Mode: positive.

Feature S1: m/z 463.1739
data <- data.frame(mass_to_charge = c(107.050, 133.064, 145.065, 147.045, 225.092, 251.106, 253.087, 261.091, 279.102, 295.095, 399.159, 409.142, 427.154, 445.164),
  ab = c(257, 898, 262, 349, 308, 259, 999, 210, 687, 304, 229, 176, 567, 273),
  annotation = c("C7H7O+", "C9H9O+", "C10H9O+", "C9H7O2+", "C15H13O2+", "C17H15O2+", "C16H13O3+", "C18H13O2+", "C18H15O3+ loss of C9H12O4", "C18H15O4+ loss of C9H12O3", "C26H23O4+ loss of CH2O2 + H2O", "C27H21O4+ loss of 3 H2O", "C27H23O5+ loss of 2 H2O", "C27H25O6+ loss of H2O"))
Call: The ion is C27H27O7+. Estimated probability 0.95. Retention time: 268 s.

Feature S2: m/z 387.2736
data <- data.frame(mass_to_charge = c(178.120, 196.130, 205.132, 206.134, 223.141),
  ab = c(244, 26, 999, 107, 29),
  annotation = c("C9H17NNaO+", NA, "C10H18N2NaO+ loss of C10H18N2O", NA, NA))
Call: The ion is C20H36N4NaO2+. Estimated probability 0.98. Retention time: 221 s.

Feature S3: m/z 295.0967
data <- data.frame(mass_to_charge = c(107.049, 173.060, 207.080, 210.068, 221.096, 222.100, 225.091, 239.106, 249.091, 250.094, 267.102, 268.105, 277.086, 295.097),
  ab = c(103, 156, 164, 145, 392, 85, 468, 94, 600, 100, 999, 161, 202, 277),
  annotation = c("C7H7O+ loss of C11H8O3", "C11H9O2+ loss of C7H6O2", "C15H11O+ loss of C3H4O3", NA, "C16H13O+ loss of C2H2O3", NA, "C15H13O2+ loss of C3H2O2", "C16H15O2+ loss of C2O2", "C17H13O2+ loss of CH2O2", NA, "C17H15O3+ loss of CO", NA, "C18H13O3+ loss of H2O", "precursor"))
Call: The ion is C18H15O4+. Estimated probability 1.00. Retention time: 224 s.

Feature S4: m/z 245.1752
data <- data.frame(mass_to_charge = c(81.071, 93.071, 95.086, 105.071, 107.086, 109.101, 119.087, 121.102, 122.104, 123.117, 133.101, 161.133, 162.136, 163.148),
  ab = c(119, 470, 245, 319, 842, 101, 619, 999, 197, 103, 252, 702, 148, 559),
  annotation = c("C6H9+ loss of C7H16O4", "C7H9+ loss of C6H16O4", "C7H11+ loss of C6H14O4", "C8H9+ loss of C5H16O4", "C8H11+ loss of C5H14O4", "C8H13+ loss of C5H12O4", "C9H11+ loss of C4H14O4", "C9H13+ loss of C4H12O4", NA, "C9H15+ loss of C4H10O4", "C10H13+ loss of C3H12O4", "C12H17+ loss of CH8O4", NA, "C12H19+ loss of CH6O4"))
Call: Likely formula C13H24O4 ([M+H]+, ion C13H25O4+). Estimated probability 0.94. Retention time: 199 s.

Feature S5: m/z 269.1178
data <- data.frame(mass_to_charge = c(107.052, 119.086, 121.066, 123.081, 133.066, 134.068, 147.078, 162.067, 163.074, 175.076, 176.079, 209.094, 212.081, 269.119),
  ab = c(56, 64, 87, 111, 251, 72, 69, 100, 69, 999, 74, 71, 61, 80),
  annotation = c(NA, "C9H11+ loss of C8H6O3", "C8H9O+ loss of C9H8O2", "C8H11O+ loss of C9H6O2", "C9H9O+ loss of C8H8O2", NA, NA, NA, NA, "C11H11O2+ loss of C6H6O", NA, NA, NA, "precursor"))
Call: The ion is C17H17O3+. Estimated probability 1.00. Retention time: 261 s.
Ranked candidates for C17H18O4 [M+H-H2O]+: Diphenolic acid, CC(CCC(=O)O)(c1ccc(O)cc1)c1ccc(O)cc1, p=30%; none of these, p=70%

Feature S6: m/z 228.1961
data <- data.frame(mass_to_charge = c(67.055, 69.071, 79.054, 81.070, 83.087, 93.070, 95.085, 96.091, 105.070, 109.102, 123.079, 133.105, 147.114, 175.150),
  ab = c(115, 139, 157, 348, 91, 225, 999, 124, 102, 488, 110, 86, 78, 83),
  annotation = c("C5H7+ loss of C8H19NO2", "C5H9+ loss of C8H17NO2", "C6H7+ loss of C7H19NO2", "C6H9+ loss of C7H17NO2", "C6H11+ loss of C7H15NO2", "C7H9+ loss of C6H17NO2", "C7H11+ loss of C6H15NO2", NA, "C8H9+ loss of C5H17NO2", "C8H13+ loss of C5H13NO2", NA, NA, NA, "C13H19+ loss of 2 H2O + NH3"))
Call: The ion is C13H26NO2+. Estimated probability 1.00. Retention time: 299 s.

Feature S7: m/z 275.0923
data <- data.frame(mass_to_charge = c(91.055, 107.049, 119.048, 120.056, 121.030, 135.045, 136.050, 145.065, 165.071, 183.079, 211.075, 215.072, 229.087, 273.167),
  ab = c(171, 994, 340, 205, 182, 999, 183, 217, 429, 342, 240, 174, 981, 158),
  annotation = c("C7H7+ loss of C8H8O5", "C7H7O+ loss of C8H8O4", "C8H7O+ loss of C7H8O4", NA, "C7H5O2+ loss of C8H10O3", "C8H7O2+ loss of C7H8O3", NA, "C10H9O+ loss of C5H6O4", "C13H9+ loss of C2H6O5", NA, "C14H11O2+ loss of CH2O2 + H2O", "C13H11O3+ loss of C2H4O2", "C14H13O3+ loss of CH2O2", NA))
Call: Likely formula C15H14O5 ([M+H]+, ion C15H15O5+). Estimated probability 0.99. Retention time: 201 s.
Ranked candidates for C15H14O5 [M+H]+: O=C(O)C(Cc1ccc(O)cc1)c1cc(O)cc(O)c1 (in silico), p=6%; 3-(2,4-dihydroxyphenyl)-2-(4-hydroxyphenyl)propanoic acid, O=C(O)C(Cc1ccc(O)cc1O)c1ccc(O)cc1, p=3%; O=C(O)C(Cc1cccc(O)c1)c1cc(O)cc(O)c1 (in silico), p=3%; none of these, p=88%

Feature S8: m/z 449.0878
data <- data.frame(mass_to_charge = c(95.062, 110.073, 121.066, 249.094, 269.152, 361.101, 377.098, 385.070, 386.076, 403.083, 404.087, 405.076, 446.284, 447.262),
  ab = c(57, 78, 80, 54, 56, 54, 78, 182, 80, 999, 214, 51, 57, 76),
  annotation = c(NA, NA, "C8H9O+", "C17H13O2+ loss of C7H4O7", NA, NA, NA, "C23H13O6+ loss of CH2O2 + H2O", NA, "C23H15O7+ loss of CH2O2", NA, NA, NA, NA))
Call: Likely formula C24H16O9 ([M+H]+, ion C24H17O9+). Estimated probability 0.92. Retention time: 245 s.
Ranked candidates for C24H16O9 [M+H]+: CC(C(=O)O)c1c(O)cc2c(c1C(=O)O)C1(OC(=O)c3ccccc31)c1ccc(O)cc1O2, p=4%; 11-O-Demethyl-6-deoxypradinone I, Cc1cc2c(c(O)c1C(=O)O)-c1c(cc3c(c1O)C(=O)c1cc(O)cc(O)c1C3=O)CC2O, p=4%; CC(C(=O)O)c1ccc2c(c1C(=O)O)C(=O)OC21c2ccc(O)cc2Oc2cc(O)ccc21, p=4%; none of these, p=88%

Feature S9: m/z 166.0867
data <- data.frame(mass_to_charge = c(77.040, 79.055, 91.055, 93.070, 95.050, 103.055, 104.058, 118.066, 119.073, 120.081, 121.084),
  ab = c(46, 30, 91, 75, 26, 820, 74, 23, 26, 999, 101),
  annotation = c(NA, "C6H7+ (piece *c1ccccc1)", "C7H7+ benzyl/tropylium", "C7H9+ (piece *Cc1ccccc1)", "C6H7O+ loss of C3H5NO", "C8H7+ loss of CH5NO2", NA, "C8H8N+ loss of CH4O2", NA, "C8H10N+ phenylalanine immonium", NA))
Call: Level 2: Phenylalanine | C9H11NO2 | [M+H]+ | NC(Cc1ccccc1)C(=O)O. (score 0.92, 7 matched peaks). Retention time: 32 s.

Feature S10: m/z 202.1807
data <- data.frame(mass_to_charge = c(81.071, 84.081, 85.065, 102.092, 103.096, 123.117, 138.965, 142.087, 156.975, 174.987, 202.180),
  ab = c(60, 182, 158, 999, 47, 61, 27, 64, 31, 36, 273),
  annotation = c("C6H9+ loss of C5H15NO2", "C5H10N+ tetrahydropyridinium (piperidine type)", "C5H9O+ loss of C6H15NO", "C5H12NO+ loss of C6H12O", NA, "C9H15+ loss of C2H9NO2", NA, NA, NA, NA, "precursor"))
Call: [M+H]+ of 4-Hydroxy-1-(2-hydroxyethyl)-2,2,6,6-tetramethylpiperidine (C11H23NO2); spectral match. CC1(C)CC(O)CC(C)(C)N1CCO. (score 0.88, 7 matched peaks). Retention time: 16 s.

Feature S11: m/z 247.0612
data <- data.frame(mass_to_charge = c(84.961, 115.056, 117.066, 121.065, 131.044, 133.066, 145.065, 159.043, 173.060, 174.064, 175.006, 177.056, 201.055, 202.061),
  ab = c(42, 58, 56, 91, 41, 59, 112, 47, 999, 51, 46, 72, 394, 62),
  annotation = c(NA, "C9H7+ loss of C4H4O5", NA, NA, NA, "C9H9O+ loss of C4H2O4", "C10H9O+ loss of C3H2O4", "C10H7O2+ loss of C3H4O3", "C11H9O2+ loss of C2H2O3", NA, NA, "C10H9O3+ loss of C3H2O2", "C12H9O3+ loss of CH2O2", NA))
Call: Likely formula C13H10O5 ([M+H]+, ion C13H11O5+). Estimated probability 0.84. Retention time: 150 s.

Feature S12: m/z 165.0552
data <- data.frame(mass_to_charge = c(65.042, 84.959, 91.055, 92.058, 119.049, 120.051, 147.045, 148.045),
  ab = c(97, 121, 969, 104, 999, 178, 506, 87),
  annotation = c(NA, NA, "C7H7+ loss of C2H2O3", NA, "C8H7O+ loss of CH2O2", NA, "C9H7O2+ loss of H2O", NA))
Call: The ion is C9H9O3+. Estimated probability 1.00. Retention time: 178 s.

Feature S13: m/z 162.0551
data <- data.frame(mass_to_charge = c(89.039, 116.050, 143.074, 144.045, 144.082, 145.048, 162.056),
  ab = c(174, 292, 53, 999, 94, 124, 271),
  annotation = c("C7H5+ loss of C2H3NO2", "C8H6N+ loss of CH2O2", NA, "C9H6NO+ loss of H2O", NA, NA, "precursor"))
Call: Likely formula C9H7NO2 ([M+H]+, ion C9H8NO2+). Estimated probability 1.00. Retention time: 84 s.
Ranked candidates for C9H7NO2 [M+H]+: 2,4-Quinolinediol, Oc1cc(O)c2ccccc2n1, p=22%; 2,8-Quinolinediol, O=c1ccc2cccc(O)c2[nH]1, p=6%; quinoline-2,6-diol, Oc1ccc2nc(O)ccc2c1, p=4%; 7-hydroxy-1H-quinolin-2-one, O=c1ccc2ccc(O)cc2[nH]1, p=4%; none of these, p=64%

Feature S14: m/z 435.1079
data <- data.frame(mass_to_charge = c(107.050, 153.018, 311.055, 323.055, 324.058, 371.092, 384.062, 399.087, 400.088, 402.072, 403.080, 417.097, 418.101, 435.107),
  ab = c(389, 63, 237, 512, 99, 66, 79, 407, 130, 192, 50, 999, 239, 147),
  annotation = c("C7H7O+", "C7H5O4+", "C17H11O6+ loss of C7H8O2", "C18H11O6+ loss of C6H8O2", NA, "C23H15O5+ loss of CH2O2 + H2O", NA, "C24H15O6+ loss of 2 H2O", NA, NA, "C23H15O7+ loss of CH4O", "C24H17O7+ loss of H2O", NA, "precursor"))
Call: Likely formula C24H18O8 ([M+H]+, ion C24H19O8+). Estimated probability 0.94. Retention time: 243 s.

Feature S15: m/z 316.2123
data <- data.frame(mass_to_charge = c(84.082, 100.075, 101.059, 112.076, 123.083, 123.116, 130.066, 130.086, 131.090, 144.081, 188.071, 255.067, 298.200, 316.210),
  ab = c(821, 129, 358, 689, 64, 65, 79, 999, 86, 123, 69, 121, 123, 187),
  annotation = c("C5H10N+", "C5H10NO+", "C5H9O2+", "C6H10NO+", NA, "C9H15+ loss of C7H15NO5", "C9H8N+ loss of C7H22O5", "C6H12NO2+ loss of C10H18O3", NA, "C10H10N+ loss of C6H20O5", NA, NA, "C16H28NO4+ loss of H2O", "precursor"))
Call: Best ion formula, uncertain: C16H30NO5+. Estimated probability 0.82. Retention time: 193 s.

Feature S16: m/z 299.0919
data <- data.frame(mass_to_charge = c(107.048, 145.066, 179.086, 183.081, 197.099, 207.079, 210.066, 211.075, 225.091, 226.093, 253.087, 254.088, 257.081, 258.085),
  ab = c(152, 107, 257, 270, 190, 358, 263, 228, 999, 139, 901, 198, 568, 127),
  annotation = c("C7H7O+ loss of C10H8O4", "C10H9O+ loss of C7H6O4", "C14H11+ loss of C3H4O5", "C13H11O+ loss of C4H4O4", NA, "C15H11O+ loss of C2H4O4", NA, "C14H11O2+ loss of C3H4O3", "C15H13O2+ loss of C2H2O3", NA, "C16H13O3+ loss of CH2O2", NA, "C15H13O4+ loss of C2H2O", NA))
Call: The ion is C17H15O5+. Estimated probability 1.00. Retention time: 214 s.

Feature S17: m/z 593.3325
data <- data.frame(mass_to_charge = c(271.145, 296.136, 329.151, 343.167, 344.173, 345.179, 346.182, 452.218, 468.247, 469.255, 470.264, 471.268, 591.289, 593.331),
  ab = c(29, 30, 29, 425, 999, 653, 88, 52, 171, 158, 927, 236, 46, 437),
  annotation = c(NA, NA, NA, NA, NA, NA, NA, "C25H30N3O5+ loss of C8H15NO", "C26H34N3O5+ loss of C7H11NO", "C30H33N2O3+ loss of C3H12N2O3", "C26H36N3O5+ loss of C7H9NO", NA, NA, "precursor"))
Call: Likely formula C33H44N4O6 ([M+H]+, ion C33H45N4O6+). Estimated probability 0.97. Retention time: 250 s.
Ranked candidates for C33H44N4O6 [M+H]+: Urobilinogen, CCC1=C(C)C(Cc2[nH]c(Cc3[nH]c(CC4NC(=O)C(C)=C4CC)c(C)c3CCC(=O)O)c(CCC(=O)O)c2C)NC1=O, p=49%; CCC1=C(C)C(Cc2[nH]c(Cc3[nH]c(CC4NC(=O)C(CC)=C4C)c(C)c3CCC(=O)O)c(CCC(=O)O)c2C)NC1=O, p=3%; CCC=C(C)C(Cc1[nH]c(C=C2N=C(CC3NC(=O)C(C)=C3CC)C(C)=C2CCC(=O)O)c(CCC(=O)O)c1C)NC=O, p=3%; none of these, p=45%

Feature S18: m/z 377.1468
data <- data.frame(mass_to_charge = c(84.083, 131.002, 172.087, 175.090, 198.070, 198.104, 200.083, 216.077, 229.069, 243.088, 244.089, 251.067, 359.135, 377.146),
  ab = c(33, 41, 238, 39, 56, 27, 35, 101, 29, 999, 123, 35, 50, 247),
  annotation = c(NA, NA, "C10H10N3+", NA, NA, NA, NA, "C11H10N3O2+ loss of C6H11NO4", NA, NA, NA, NA, "C17H19N4O5+ loss of H2O", "precursor"))
Call: C17H20N4O6, seen as [M+H]+; assigned to Riboflavin, Cc1cc2nc3c(=O)[nH]c(=O)nc-3n(CC(O)C(O)C(O)CO)c2cc1C. Class: Pteridines and derivatives. Estimated probability 0.93. Retention time: 176 s.
Ranked candidates for C17H20N4O6 [M+H]+: Riboflavin, Cc1cc2nc3c(=O)[nH]c(=O)nc-3n(CC(O)C(O)C(O)CO)c2cc1C, p=93%; none of these, p=7%

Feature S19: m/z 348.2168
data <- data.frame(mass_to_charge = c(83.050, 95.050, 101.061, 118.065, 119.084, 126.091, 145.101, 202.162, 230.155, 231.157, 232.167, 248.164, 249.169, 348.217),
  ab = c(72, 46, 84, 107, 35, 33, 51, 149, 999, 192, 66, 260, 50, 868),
  annotation = c("C5H7O+", "C6H7O+", "C5H9O2+", "C8H8N+", NA, NA, "C11H13+", "C14H20N+ loss of C6H10O4", "C15H20NO+ loss of C5H10O3", NA, NA, "C15H22NO2+ loss of C5H8O2", NA, "precursor"))
Call: The ion is C20H30NO4+. Estimated probability 0.99. Retention time: 230 s.

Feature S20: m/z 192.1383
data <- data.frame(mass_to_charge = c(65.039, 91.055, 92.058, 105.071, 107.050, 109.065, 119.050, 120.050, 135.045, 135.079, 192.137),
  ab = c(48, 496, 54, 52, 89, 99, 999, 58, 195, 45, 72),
  annotation = c("C5H5+ loss of C7H13NO", "C7H7+ loss of C5H11NO", NA, "C8H9+ loss of C4H9NO", "C7H7O+ loss of C5H11N", "C7H9O+ loss of C5H9N", "C8H7O+ loss of C4H11N", NA, NA, "C9H11O+ loss of C3H7N", "precursor"))
Call: The ion is C12H18NO+. Estimated probability 1.00. Retention time: 282 s.

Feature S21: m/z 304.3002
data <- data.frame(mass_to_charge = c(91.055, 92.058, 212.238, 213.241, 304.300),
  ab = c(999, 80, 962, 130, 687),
  annotation = c("C7H7+", NA, "C14H30N+ loss of C7H8", NA, "precursor"))
Call: [M]+ of C21H38N: Benzododecinium, CCCCCCCCCCCC[N+](C)(C)Cc1ccccc1, or an isomer much like it. Estimated probability 0.96. Retention time: 377 s.
Ranked candidates for C21H38N [M]+: Benzododecinium, CCCCCCCCCCCC[N+](C)(C)Cc1ccccc1, p=96%; none of these, p=4%

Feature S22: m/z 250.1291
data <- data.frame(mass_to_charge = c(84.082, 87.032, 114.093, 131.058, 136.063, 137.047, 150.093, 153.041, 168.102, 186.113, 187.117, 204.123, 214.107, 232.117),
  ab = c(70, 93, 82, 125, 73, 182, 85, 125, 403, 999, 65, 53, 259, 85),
  annotation = c("C5H10N+ loss of C5H10O6", NA, "C6H12NO+ loss of C4H8O5", NA, NA, NA, "C9H12NO+ loss of CH8O5", "C4H9O6+ loss of C6H11N", "C9H14NO2+ loss of CH6O4", "C9H16NO3+ loss of CH2O2 + H2O", NA, "C9H18NO4+ loss of CH2O2", "C10H16NO4+ loss of 2 H2O", "C10H18NO5+ loss of H2O"))
Call: Likely formula C10H19NO6 ([M+H]+, ion C10H20NO6+). Estimated probability 0.93. Retention time: 19 s.

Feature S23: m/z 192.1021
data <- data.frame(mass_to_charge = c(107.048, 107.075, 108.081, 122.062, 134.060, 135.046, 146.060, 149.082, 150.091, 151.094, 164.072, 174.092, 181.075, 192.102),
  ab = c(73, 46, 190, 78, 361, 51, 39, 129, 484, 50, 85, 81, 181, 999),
  annotation = c("C7H7O+ loss of C4H7NO", NA, "C7H10N+ loss of C4H4O2", "C7H8NO+ loss of C4H6O", "C8H8NO+ loss of C3H6O", NA, "C9H8NO+ loss of C2H6O", NA, "C9H12NO+ loss of C2H2O", NA, "C9H10NO2+ loss of C2H4", "C11H12NO+ loss of H2O", NA, "precursor"))
Call: The ion is C11H14NO2+. Class: Pyridines and derivatives. Estimated probability 1.00. Retention time: 158 s.

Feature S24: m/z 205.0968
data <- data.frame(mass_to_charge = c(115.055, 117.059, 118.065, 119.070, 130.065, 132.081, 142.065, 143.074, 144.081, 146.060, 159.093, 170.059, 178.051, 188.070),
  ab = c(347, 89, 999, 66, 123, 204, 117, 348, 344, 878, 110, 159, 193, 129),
  annotation = c("C9H7+ loss of C2H6N2O2", NA, "C8H8N+ (piece *c1c[nH]c2ccccc12)", NA, "C9H8N+ indolylmethyl (quinolinium)", "C9H10N+ (piece *Cc1c[nH]c2ccccc12)", "C10H8N+ loss of CH5NO2", NA, "C10H10N+ loss of CH3NO2", "C9H8NO+ loss of C2H5NO", "C10H11N2+ tryptophan immonium", "C11H8NO+ loss of H2O + NH3", NA, "C11H10NO2+ loss of NH3"))
Call: Level 2: Tryptophan | C11H12N2O2 | [M+H]+ | C(c1c[nH]c2ccccc12)C(N)C(=O)O. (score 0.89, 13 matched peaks). Retention time: 61 s.

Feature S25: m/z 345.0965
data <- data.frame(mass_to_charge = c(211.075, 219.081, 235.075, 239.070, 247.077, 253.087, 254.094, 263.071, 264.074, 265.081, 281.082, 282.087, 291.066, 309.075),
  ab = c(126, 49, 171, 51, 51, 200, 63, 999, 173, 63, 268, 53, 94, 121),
  annotation = c("C14H11O2+ loss of C4H6O5", "C16H11O+ loss of C2H6O6", "C16H11O2+ loss of C2H6O5", "C15H11O3+ loss of C3H6O4", "C17H11O2+ loss of CH6O5", "C16H13O3+ loss of C2H4O4", NA, "C17H11O3+ loss of CH6O4", NA, NA, "C17H13O4+ loss of CH2O2 + H2O", NA, "C18H11O4+ loss of 3 H2O", "C18H13O5+ loss of 2 H2O"))
Call: Likely formula C18H16O7 ([M+H]+, ion C18H17O7+). Estimated probability 0.97. Retention time: 180 s.

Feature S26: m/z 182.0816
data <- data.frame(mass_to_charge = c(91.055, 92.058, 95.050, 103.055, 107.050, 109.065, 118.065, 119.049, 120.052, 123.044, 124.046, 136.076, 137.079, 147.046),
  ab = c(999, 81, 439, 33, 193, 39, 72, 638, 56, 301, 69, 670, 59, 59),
  annotation = c("C7H7+ benzyl/tropylium", NA, "C6H7O+ (piece *c1ccc(O)cc1)", "C8H7+ loss of CH5NO3", "C7H7O+ hydroxybenzyl", "C7H9O+ (piece *Cc1ccc(O)cc1)", "C8H8N+ loss of CH2O2 + H2O", "C8H7O+ loss of CH5NO2", NA, NA, NA, "C8H10NO+ tyrosine immonium", NA, "C9H7O2+ loss of H2O + NH3"))
Call: C9H11NO3, seen as [M+H]+. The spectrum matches Tyrosine, NC(Cc1ccc(O)cc1)C(=O)O (MSI level 2). Isomers are not excluded. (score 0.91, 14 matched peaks). Retention time: 21 s.

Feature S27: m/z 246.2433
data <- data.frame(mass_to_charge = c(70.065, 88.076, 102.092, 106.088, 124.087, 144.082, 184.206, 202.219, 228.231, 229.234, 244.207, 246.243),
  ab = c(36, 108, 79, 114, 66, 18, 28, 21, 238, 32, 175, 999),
  annotation = c(NA, NA, NA, NA, NA, NA, "C12H26N+ loss of C2H6O2", "C12H28NO+ loss of C2H4O", "C14H30NO+ loss of H2O", NA, NA, "precursor"))
Call: The ion is C14H32NO2+. Estimated probability 1.00. Retention time: 273 s.

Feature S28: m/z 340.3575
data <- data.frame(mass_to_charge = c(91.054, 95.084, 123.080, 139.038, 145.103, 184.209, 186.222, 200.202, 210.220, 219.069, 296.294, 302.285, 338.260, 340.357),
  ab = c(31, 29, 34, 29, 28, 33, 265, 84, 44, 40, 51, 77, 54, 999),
  annotation = c(NA, NA, NA, NA, NA, NA, "C12H28N+ loss of C10H18O", "C12H26NO+ loss of C10H20", NA, NA, "C19H38NO+ loss of C3H8", NA, NA, "precursor"))
Call: The ion is C22H46NO+. Estimated probability 0.94. Retention time: 368 s.
Ranked candidates for C22H46NO [M]+: CCCCCCCCCC[N+](C)(C)CCCCCCCCC(C)=O (in silico), p=12%; none of these, p=88%

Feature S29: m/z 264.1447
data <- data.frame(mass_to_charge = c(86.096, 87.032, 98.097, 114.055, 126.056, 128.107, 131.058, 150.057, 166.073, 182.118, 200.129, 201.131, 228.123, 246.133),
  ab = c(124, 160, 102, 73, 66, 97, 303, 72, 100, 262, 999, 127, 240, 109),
  annotation = c("C5H12N+ loss of C6H10O6", NA, "C6H12N+ loss of C5H10O6", "C5H8NO2+ loss of C6H14O4", "C6H8NO2+ loss of C5H14O4", "C7H14NO+ loss of C4H8O5", NA, NA, NA, "C10H16NO2+ loss of CH6O4", "C10H18NO3+ loss of CH2O2 + H2O", NA, "C11H18NO4+ loss of 2 H2O", "C11H20NO5+ loss of H2O"))
Call: Likely formula C11H21NO6 ([M+H]+, ion C11H22NO6+). Estimated probability 0.98. Retention time: 25 s.
Ranked candidates for C11H21NO6 [M+H]+: CC(C)CC(NCC(=O)C(O)C(O)CO)C(=O)O, p=19%; CC(C)CC(NCC1(O)OCC(O)C1O)C(=O)O (in silico), p=16%; none of these, p=65%

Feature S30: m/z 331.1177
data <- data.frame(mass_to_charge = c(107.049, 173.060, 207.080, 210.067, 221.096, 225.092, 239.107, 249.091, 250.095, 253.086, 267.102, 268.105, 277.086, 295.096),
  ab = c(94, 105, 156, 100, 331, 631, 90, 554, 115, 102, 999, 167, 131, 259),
  annotation = c("C7H7O+", "C11H9O2+ loss of C7H10O4", "C15H11O+ loss of C3H8O5", NA, "C16H13O+ loss of C2H6O5", "C15H13O2+ loss of C3H6O4", "C16H15O2+ loss of C2H4O4", "C17H13O2+ loss of CH6O4", NA, "C16H13O3+ loss of C2H6O3", "C17H15O3+ loss of CH2O2 + H2O", NA, "C18H13O3+ loss of 3 H2O", "C18H15O4+ loss of 2 H2O"))
Call: Likely formula C18H18O6 ([M+H]+, ion C18H19O6+). Estimated probability 1.00. Retention time: 225 s.

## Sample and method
Organism: Rhinoceros unicornis
Instrument: maXis
Study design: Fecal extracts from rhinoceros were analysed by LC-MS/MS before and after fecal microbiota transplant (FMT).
Sample: extract: methanol; method: maXis C18 UHPLC positive; material: feces
Data set: SD Zoo - Rhino FMT - Maxis
